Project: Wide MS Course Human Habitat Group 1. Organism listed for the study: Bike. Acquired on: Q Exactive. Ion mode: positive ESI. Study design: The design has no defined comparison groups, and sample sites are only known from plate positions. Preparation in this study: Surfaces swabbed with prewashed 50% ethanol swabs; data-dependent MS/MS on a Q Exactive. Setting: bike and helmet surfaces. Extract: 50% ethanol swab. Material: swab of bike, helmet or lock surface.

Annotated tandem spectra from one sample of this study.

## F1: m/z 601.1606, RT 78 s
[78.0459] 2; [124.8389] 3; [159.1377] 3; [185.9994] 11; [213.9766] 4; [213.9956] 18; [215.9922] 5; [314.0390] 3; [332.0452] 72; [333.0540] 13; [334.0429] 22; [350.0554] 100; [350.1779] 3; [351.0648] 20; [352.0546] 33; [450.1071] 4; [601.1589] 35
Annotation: Unassigned.

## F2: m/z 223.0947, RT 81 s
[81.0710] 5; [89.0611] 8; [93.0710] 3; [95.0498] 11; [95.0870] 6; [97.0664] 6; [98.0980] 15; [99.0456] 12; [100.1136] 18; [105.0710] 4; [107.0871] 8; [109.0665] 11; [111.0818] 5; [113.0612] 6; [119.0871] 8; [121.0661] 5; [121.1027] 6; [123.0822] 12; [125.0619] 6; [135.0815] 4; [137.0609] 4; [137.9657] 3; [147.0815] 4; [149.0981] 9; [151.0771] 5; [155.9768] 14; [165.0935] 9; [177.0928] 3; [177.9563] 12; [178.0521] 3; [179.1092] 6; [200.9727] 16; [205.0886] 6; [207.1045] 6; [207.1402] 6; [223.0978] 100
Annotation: Not annotated.

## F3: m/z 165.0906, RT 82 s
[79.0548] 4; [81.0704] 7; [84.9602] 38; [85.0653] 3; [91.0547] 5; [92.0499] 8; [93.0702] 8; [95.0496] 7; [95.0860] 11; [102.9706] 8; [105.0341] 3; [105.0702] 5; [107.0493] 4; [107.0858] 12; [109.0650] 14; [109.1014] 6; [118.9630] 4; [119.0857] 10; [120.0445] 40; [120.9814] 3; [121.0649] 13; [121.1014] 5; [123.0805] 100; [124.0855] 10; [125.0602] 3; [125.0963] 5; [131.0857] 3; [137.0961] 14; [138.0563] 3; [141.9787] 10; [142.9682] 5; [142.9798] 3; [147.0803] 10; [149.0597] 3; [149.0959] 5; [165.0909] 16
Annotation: Composition C10H13O2+; not identified further. (p = 1.00).
Fragment ions: 165.0909 = C10H13O2+ precursor; 147.0803 = C10H11O+; 137.0961 = C9H13O+; 123.0805 = C8H11O+; 121.0649 = C8H9O+; 119.0857 = C9H11+; 109.1014 = C8H13+; 109.0650 = C7H9O+; 107.0858 = C8H11+; 105.0702 = C8H9+; 95.0860 = C7H11+; 95.0496 = C6H7O+; 93.0702 = C7H9+; 91.0547 = C7H7+; 81.0704 = C6H9+; 79.0548 = C6H7+

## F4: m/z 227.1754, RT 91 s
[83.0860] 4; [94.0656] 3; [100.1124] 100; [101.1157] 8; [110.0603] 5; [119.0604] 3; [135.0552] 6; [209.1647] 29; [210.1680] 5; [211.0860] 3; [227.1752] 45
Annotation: Composition C12H23N2O2+; not identified further. (p = 1.00).
Fragment ions: 227.1752 = C12H23N2O2+ precursor; 209.1647 = C12H21N2O+; 110.0603 = C6H8NO+; 100.1124 = C6H14N+

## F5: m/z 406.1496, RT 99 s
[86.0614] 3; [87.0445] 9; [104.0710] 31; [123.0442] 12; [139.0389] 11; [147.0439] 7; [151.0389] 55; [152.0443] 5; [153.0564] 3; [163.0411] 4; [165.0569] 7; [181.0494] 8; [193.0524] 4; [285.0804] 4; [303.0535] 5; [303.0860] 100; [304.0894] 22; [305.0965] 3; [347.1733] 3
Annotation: Ion C20H24NO8+, likely [M+H]+ of C20H23NO8; structure open. (p = 0.95).
Fragment ions: 303.0860 = C16H15O6+; 181.0494 = C9H9O4+; 151.0389 = C8H7O3+; 147.0439 = C9H7O2+; 139.0389 = C7H7O3+; 123.0442 = C7H7O2+; 104.0710 = C4H10NO2+; 87.0445 = C4H7O2+
Candidates for C20H23NO8 [M+H]+, with the chance of each: O=C(O)CCCNCc1c(O)cc(O)c2c1OC(c1ccc(O)c(O)c1)C(O)C2 (in silico) 0.20; not listed 0.80

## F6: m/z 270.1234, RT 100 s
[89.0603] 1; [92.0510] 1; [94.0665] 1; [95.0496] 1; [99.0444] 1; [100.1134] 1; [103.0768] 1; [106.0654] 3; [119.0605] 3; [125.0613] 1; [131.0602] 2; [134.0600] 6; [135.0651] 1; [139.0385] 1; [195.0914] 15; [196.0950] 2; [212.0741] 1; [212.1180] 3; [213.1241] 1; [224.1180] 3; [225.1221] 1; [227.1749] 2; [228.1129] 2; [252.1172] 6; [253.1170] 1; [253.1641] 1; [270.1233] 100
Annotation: Ion C15H16N3O2+, likely [M+H]+ of C15H15N3O2; structure open. (p = 0.98).
Fragment ions: 270.1233 = C15H16N3O2+ precursor; 228.1129 = C13H14N3O+; 224.1180 = C14H14N3+; 212.1180 = C13H14N3+; 195.0914 = C13H11N2+; 134.0600 = C8H8NO+; 131.0602 = C8H7N2+; 119.0605 = C7H7N2+; 106.0654 = C7H8N+; 99.0444 = C5H7O2+; 95.0496 = C6H7O+

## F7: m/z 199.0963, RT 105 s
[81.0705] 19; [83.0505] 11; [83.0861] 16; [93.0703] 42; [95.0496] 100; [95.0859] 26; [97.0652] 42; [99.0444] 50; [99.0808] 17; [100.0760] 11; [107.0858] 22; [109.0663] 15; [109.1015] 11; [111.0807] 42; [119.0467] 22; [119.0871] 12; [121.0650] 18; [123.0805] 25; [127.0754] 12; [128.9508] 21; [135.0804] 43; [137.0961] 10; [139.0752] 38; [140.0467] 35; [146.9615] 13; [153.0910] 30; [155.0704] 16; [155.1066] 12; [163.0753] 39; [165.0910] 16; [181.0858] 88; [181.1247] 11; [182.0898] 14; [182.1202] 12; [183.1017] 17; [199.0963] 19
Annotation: Composition C10H15O4+; not identified further. (p = 1.00).
Fragment ions: 199.0963 = C10H15O4+ precursor; 181.0858 = C10H13O3+; 163.0753 = C10H11O2+; 155.1066 = C9H15O2+; 155.0704 = C8H11O3+; 153.0910 = C9H13O2+; 140.0467 = C7H8O3+•; 139.0752 = C8H11O2+; 137.0961 = C9H13O+; 135.0804 = C9H11O+; 127.0754 = C7H11O2+; 123.0805 = C8H11O+; 121.0650 = C8H9O+; 111.0807 = C7H11O+; 109.1015 = C8H13+; 107.0858 = C8H11+; 99.0808 = C6H11O+; 99.0444 = C5H7O2+; 97.0652 = C6H9O+; 95.0859 = C7H11+; 95.0496 = C6H7O+; 93.0703 = C7H9+; 83.0861 = C6H11+; 81.0705 = C6H9+

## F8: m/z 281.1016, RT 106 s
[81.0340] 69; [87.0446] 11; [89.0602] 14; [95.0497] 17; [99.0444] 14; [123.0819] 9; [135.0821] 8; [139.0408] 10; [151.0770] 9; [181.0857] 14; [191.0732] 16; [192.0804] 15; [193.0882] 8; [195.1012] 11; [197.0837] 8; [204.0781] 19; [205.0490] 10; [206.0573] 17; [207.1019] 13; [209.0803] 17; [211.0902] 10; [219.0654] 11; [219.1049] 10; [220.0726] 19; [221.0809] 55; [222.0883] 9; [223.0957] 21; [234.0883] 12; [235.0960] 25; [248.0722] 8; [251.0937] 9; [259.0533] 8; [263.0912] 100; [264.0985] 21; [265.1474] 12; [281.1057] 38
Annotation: Composition C14H17O6+; not identified further. (p = 0.99).
Fragment ions: 264.0985 = C14H16O5+•; 263.0912 = C14H15O5+; 235.0960 = C13H15O4+; 234.0883 = C13H14O4+•; 223.0957 = C12H15O4+; 221.0809 = C12H13O4+; 220.0726 = C12H12O4+•; 219.0654 = C12H11O4+; 209.0803 = C11H13O4+; 207.1019 = C12H15O3+; 206.0573 = C11H10O4+•; 205.0490 = C11H9O4+; 204.0781 = C12H12O3+•; 195.1012 = C11H15O3+; 181.0857 = C10H13O3+; 99.0444 = C5H7O2+; 95.0497 = C6H7O+; 89.0602 = C4H9O2+; 87.0446 = C4H7O2+; 81.0340 = C5H5O+

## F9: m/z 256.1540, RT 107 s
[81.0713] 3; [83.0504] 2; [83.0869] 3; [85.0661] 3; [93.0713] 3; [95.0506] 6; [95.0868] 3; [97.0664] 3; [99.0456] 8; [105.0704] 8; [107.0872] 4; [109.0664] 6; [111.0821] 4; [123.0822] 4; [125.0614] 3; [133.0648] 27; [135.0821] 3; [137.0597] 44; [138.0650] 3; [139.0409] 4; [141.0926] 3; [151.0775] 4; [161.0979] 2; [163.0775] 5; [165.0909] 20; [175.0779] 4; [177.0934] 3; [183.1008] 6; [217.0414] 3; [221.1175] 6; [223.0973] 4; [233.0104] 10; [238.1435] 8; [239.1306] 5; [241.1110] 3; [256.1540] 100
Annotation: Composition C13H22NO4+; not identified further. (p = 0.97).
Fragment ions: 256.1540 = C13H22NO4+ precursor; 238.1435 = C13H20NO3+; 221.1175 = C13H17O3+; 183.1008 = C10H15O3+; 165.0909 = C10H13O2+; 137.0597 = C8H9O2+; 133.0648 = C9H9O+; 105.0704 = C8H9+

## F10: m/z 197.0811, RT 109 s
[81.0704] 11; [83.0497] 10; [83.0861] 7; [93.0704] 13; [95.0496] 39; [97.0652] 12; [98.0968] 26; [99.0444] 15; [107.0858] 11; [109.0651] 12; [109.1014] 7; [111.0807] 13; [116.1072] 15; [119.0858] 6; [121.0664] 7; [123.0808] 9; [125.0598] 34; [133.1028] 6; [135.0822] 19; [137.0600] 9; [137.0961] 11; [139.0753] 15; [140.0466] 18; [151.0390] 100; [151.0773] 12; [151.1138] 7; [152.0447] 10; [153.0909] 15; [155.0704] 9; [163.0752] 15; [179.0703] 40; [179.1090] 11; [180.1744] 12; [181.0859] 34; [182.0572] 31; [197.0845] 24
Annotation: Composition C10H13O4+; not identified further. (p = 0.99).
Fragment ions: 182.0572 = C9H10O4+•; 179.0703 = C10H11O3+; 155.0704 = C8H11O3+; 153.0909 = C9H13O2+; 151.0390 = C8H7O3+; 140.0466 = C7H8O3+•; 139.0753 = C8H11O2+; 137.0600 = C8H9O2+; 125.0598 = C7H9O2+; 123.0808 = C8H11O+; 119.0858 = C9H11+; 111.0807 = C7H11O+; 109.1014 = C8H13+; 109.0651 = C7H9O+; 107.0858 = C8H11+; 99.0444 = C5H7O2+; 97.0652 = C6H9O+; 95.0496 = C6H7O+; 93.0704 = C7H9+; 83.0861 = C6H11+; 83.0497 = C5H7O+; 81.0704 = C6H9+

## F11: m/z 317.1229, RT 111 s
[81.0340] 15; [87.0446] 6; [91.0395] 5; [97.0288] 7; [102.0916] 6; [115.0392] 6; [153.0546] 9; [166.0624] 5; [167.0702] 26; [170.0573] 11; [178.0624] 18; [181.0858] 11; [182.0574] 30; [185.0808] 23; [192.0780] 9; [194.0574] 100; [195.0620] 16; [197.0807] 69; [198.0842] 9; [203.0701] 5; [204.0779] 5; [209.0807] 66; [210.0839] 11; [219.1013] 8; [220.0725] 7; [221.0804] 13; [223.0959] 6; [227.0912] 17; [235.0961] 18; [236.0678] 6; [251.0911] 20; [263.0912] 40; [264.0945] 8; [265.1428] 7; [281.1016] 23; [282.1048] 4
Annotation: Ion C14H21O8+, likely [M+H]+ of C14H20O8; structure open. (p = 0.97).
Fragment ions: 281.1016 = C14H17O6+; 263.0912 = C14H15O5+; 251.0911 = C13H15O5+; 235.0961 = C13H15O4+; 227.0912 = C11H15O5+; 223.0959 = C12H15O4+; 221.0804 = C12H13O4+; 219.1013 = C13H15O3+; 209.0807 = C11H13O4+; 203.0701 = C12H11O3+; 197.0807 = C10H13O4+; 194.0574 = C10H10O4+•; 185.0808 = C9H13O4+; 182.0574 = C9H10O4+•; 181.0858 = C10H13O3+; 178.0624 = C10H10O3+•; 170.0573 = C8H10O4+•; 167.0702 = C9H11O3+; 153.0546 = C8H9O3+; 115.0392 = C5H7O3+; 97.0288 = C5H5O2+; 91.0395 = C3H7O3+; 87.0446 = C4H7O2+; 81.0340 = C5H5O+

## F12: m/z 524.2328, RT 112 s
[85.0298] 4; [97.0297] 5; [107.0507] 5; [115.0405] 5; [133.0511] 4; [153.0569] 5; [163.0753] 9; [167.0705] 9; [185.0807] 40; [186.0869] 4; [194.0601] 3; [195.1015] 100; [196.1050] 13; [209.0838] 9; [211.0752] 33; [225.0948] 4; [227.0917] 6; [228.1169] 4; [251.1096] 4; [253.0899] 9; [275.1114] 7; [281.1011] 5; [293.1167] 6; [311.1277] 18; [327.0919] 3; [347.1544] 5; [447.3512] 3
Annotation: Ion C22H38NO13+, likely [M+NH4]+ of C22H34O13; structure open. (p = 0.96).
Fragment ions: 347.1544 = C12H27O11+; 281.1011 = C14H17O6+; 227.0917 = C11H15O5+; 211.0752 = C14H11O2+; 195.1015 = C11H15O3+; 185.0807 = C9H13O4+; 167.0705 = C9H11O3+; 163.0753 = C10H11O2+

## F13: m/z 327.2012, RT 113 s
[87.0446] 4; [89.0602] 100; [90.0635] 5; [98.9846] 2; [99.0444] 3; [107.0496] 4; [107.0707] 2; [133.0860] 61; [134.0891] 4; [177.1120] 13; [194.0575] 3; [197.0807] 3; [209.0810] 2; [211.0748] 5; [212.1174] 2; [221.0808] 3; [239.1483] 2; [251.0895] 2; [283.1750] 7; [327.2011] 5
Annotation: Composition C14H31O8+; not identified further. (p = 1.00).
Fragment ions: 327.2011 = C14H31O8+ precursor; 283.1750 = C12H27O7+; 177.1120 = C8H17O4+; 133.0860 = C6H13O3+; 107.0496 = C7H7O+; 89.0602 = C4H9O2+

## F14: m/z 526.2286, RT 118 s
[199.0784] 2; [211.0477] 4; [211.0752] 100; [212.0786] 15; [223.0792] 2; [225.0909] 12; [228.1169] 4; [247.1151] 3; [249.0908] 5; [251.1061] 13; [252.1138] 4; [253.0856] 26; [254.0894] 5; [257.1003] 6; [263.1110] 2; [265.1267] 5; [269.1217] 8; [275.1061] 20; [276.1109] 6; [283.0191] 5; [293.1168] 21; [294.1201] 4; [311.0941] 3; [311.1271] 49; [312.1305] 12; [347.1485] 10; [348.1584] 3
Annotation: Ion C25H36NO11+, likely [M+NH4]+ of C25H32O11; structure open. (p = 0.94).
Fragment ions: 347.1485 = C19H23O6+; 275.1061 = C19H15O2+; 253.0856 = C16H13O3+; 251.1061 = C17H15O2+; 249.0908 = C17H13O2+; 225.0909 = C15H13O2+; 211.0752 = C14H11O2+

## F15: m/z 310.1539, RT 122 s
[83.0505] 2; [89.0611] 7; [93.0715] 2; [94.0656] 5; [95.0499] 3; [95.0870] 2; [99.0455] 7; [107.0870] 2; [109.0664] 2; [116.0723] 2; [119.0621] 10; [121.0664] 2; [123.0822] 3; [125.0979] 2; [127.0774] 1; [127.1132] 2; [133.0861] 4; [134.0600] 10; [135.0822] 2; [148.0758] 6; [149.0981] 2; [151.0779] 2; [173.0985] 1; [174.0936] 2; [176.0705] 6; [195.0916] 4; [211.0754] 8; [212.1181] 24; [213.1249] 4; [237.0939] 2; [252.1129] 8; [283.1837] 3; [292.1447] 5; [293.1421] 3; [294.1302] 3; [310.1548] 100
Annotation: Ion C18H20N3O2+, likely [M+H]+ of C18H19N3O2; structure open. (p = 0.92).
Fragment ions: 310.1548 = C18H20N3O2+ precursor; 292.1447 = C18H18N3O+; 252.1129 = C15H14N3O+; 212.1181 = C13H14N3+; 211.0754 = C14H11O2+; 195.0916 = C13H11N2+; 176.0705 = C10H10NO2+; 148.0758 = C9H10NO+; 134.0600 = C8H8NO+; 95.0499 = C6H7O+; 94.0656 = C6H8N+

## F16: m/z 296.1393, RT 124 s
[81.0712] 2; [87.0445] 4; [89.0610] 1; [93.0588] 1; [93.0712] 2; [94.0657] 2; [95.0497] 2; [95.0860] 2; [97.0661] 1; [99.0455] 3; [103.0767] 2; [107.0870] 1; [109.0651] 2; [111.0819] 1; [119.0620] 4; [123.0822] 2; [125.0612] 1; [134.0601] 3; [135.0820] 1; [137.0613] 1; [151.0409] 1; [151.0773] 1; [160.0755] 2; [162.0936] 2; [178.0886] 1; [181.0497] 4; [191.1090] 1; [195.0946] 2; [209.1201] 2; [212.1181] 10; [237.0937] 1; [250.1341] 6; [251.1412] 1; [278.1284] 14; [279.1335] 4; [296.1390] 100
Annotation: Ion C17H18N3O2+, likely [M+H]+ of C17H17N3O2; structure open. (p = 0.93).
Fragment ions: 296.1390 = C17H18N3O2+ precursor; 278.1284 = C17H16N3O+; 250.1341 = C16H16N3+; 212.1181 = C13H14N3+; 209.1201 = C15H15N+•; 160.0755 = C10H10NO+; 134.0601 = C8H8NO+; 109.0651 = C7H9O+; 95.0860 = C7H11+; 95.0497 = C6H7O+; 94.0657 = C6H8N+; 87.0445 = C4H7O2+

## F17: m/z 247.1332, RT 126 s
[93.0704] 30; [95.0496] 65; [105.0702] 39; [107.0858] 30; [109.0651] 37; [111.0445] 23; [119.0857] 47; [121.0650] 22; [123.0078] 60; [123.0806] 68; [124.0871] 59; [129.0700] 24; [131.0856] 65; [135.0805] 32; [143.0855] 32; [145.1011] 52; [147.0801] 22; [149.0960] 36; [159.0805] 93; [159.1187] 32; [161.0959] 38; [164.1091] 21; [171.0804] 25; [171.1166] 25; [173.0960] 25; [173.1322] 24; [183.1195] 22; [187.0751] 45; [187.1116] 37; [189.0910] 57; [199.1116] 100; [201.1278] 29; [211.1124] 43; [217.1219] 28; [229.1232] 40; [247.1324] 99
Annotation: Composition C15H19O3+; not identified further. (p = 1.00).
Fragment ions: 247.1324 = C15H19O3+ precursor; 229.1232 = C15H17O2+; 217.1219 = C14H17O2+; 211.1124 = C15H15O+; 201.1278 = C14H17O+; 199.1116 = C14H15O+; 189.0910 = C12H13O2+; 187.1116 = C13H15O+; 187.0751 = C12H11O2+; 173.1322 = C13H17+; 173.0960 = C12H13O+; 171.1166 = C13H15+; 171.0804 = C12H11O+; 161.0959 = C11H13O+; 159.0805 = C11H11O+; 149.0960 = C10H13O+; 147.0801 = C10H11O+; 145.1011 = C11H13+; 143.0855 = C11H11+; 135.0805 = C9H11O+; 131.0856 = C10H11+; 129.0700 = C10H9+; 123.0806 = C8H11O+; 121.0650 = C8H9O+; 119.0857 = C9H11+; 111.0445 = C6H7O2+; 109.0651 = C7H9O+; 107.0858 = C8H11+; 105.0702 = C8H9+; 95.0496 = C6H7O+; 93.0704 = C7H9+

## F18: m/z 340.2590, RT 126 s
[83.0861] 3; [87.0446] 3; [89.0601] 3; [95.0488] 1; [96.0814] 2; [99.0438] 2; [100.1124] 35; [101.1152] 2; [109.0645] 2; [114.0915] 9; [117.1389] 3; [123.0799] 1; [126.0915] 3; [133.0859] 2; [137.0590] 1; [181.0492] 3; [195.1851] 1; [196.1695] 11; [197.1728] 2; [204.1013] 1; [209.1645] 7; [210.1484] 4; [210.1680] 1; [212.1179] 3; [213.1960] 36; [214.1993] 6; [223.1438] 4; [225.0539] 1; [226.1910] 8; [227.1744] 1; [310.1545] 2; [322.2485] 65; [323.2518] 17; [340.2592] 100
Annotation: Ion C18H34N3O3+, likely [M+H]+ of C18H33N3O3; structure open. (p = 0.88).
Fragment ions: 340.2592 = C18H34N3O3+ precursor; 322.2485 = C18H32N3O2+; 226.1910 = C12H24N3O+; 223.1438 = C12H19N2O2+; 213.1960 = C12H25N2O+; 210.1484 = C12H20NO2+; 209.1645 = C12H21N2O+; 196.1695 = C12H22NO+; 126.0915 = C7H12NO+; 117.1389 = C6H17N2+; 114.0915 = C6H12NO+; 100.1124 = C6H14N+; 87.0446 = C4H7O2+; 83.0861 = C6H11+
Candidates for C18H33N3O3 [M+H]+, with the chance of each: O=C1CCCCCNC(=O)CCCCC(=O)NCCCCCCN1 (in silico) 0.13; O=C1CCCCCNC(=O)CCCCCNC(=O)CCCCCN1 0.09; not listed 0.78
